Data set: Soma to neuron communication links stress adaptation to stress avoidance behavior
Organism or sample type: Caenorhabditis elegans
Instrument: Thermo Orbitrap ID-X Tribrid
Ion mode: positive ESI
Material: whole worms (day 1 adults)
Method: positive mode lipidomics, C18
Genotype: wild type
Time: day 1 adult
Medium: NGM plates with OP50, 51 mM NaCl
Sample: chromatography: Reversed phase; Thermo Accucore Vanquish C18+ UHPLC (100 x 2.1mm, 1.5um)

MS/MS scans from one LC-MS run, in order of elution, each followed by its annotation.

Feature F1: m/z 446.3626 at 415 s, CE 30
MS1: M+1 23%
[386.3420, 1.000 = C26H44NO+ loss of C2H4O2; 446.3623, 0.315 = C28H48NO3+ precursor; 88.1122, 0.098 = C5H14N+; 72.0809, 0.040; 376.9684, 0.039; 106.0856, 0.038]
-> Composition C28H48NO3+; not identified further.

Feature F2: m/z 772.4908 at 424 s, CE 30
[184.0734, 1.000 = C5H15NO4P+; 265.1663, 0.266 = C15H23NO3+•; 694.0269, 0.251; 195.1078, 0.251; 267.9853, 0.221]
-> phosphatidylcholine; PC 36:9; C44H70NO8P; [M+H]+. Only the total of carbons and double bonds is known.

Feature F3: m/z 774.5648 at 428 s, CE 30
[184.0732, 1.000 = C5H15NO4P+; 591.4384, 0.146 = C32H64O7P+; 146.9812, 0.112; 86.0964, 0.055 = C5H12N+; 715.4369, 0.025]
-> Ion C42H81NO9P+, likely [M+H]+ of C42H80NO9P; structure open.

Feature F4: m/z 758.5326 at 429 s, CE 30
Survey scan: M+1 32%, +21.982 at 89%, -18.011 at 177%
[293.2112, 1.000 = C18H29O3+; 617.5129, 0.820 = C39H69O5+; 367.2472, 0.372 = C21H35O5+; 184.0736, 0.366 = C5H15NO4P+; 279.2334, 0.241; 95.0851, 0.188 = C7H11+; 307.2987, 0.180 = C21H39O+; 99.0803, 0.159 = C6H11O+; 429.2062, 0.152; 81.0695, 0.124 = C6H9+; 275.2024, 0.116; 180.8274, 0.109]
-> Composition C41H77NO9P+; not identified further. Likely class: Glycerophospholipids.

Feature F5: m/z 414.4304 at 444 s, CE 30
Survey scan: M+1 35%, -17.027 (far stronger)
[95.0852, 1.000 = C7H11+; 109.1014, 0.657 = C8H13+; 83.0854, 0.503 = C6H11+; 97.1011, 0.503 = C7H13+; 123.1166, 0.482 = C9H15+; 111.1166, 0.409 = C8H15+; 119.0854, 0.290; 361.3849, 0.278; 137.1325, 0.267 = C10H17+; 379.3964, 0.180; 71.0854, 0.177 = C5H11+; 125.1325, 0.169 = C9H17+; 151.1485, 0.166 = C11H19+; 328.2327, 0.164; 69.0700, 0.154 = C5H9+; 85.1012, 0.152 = C6H13+]
-> Composition C26H56NO2+; not identified further.

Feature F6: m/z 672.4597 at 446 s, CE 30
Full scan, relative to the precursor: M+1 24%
[531.4396, 1.000 = C34H59O4+; 133.0862, 0.321; 89.0596, 0.275; 98.0743, 0.248; 145.1022, 0.204; 100.0092, 0.189; 373.9470, 0.188]
-> Fragments are those of a phosphatidylethanolamine. Mass fits PE 31:3, C36H66NO8P, as [M+H]+.

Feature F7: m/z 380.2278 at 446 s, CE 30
[95.0856, 1.000 = C7H11+; 81.0699, 0.709 = C6H9+; 83.0857, 0.693 = C6H11+; 109.1009, 0.683 = C8H13+; 97.1012, 0.604 = C7H13+; 57.0699, 0.532 = C4H9+; 69.0698, 0.445 = C5H9+; 123.1168, 0.444 = C9H15+; 137.1317, 0.369 = C10H17+; 111.1165, 0.363 = C8H15+; 85.1011, 0.340 = C6H13+; 71.0854, 0.299 = C5H11+; 55.0542, 0.239 = C4H7+; 97.0650, 0.176 = C6H9O+]
-> Composition C17H34NO8+; not identified further. Another ion of the same compound would help confirm this.

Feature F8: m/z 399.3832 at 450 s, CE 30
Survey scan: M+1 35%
[97.1011, 1.000 = C7H13+; 111.1169, 0.657 = C8H15+; 57.0700, 0.531 = C4H9+; 71.0855, 0.467 = C5H11+; 69.0699, 0.411 = C5H9+; 83.0856, 0.402 = C6H11+; 282.2636, 0.359; 384.1262, 0.304; 285.7567, 0.280]
-> Ion C25H51O3+, likely [M+H]+ of C25H50O3; structure open.
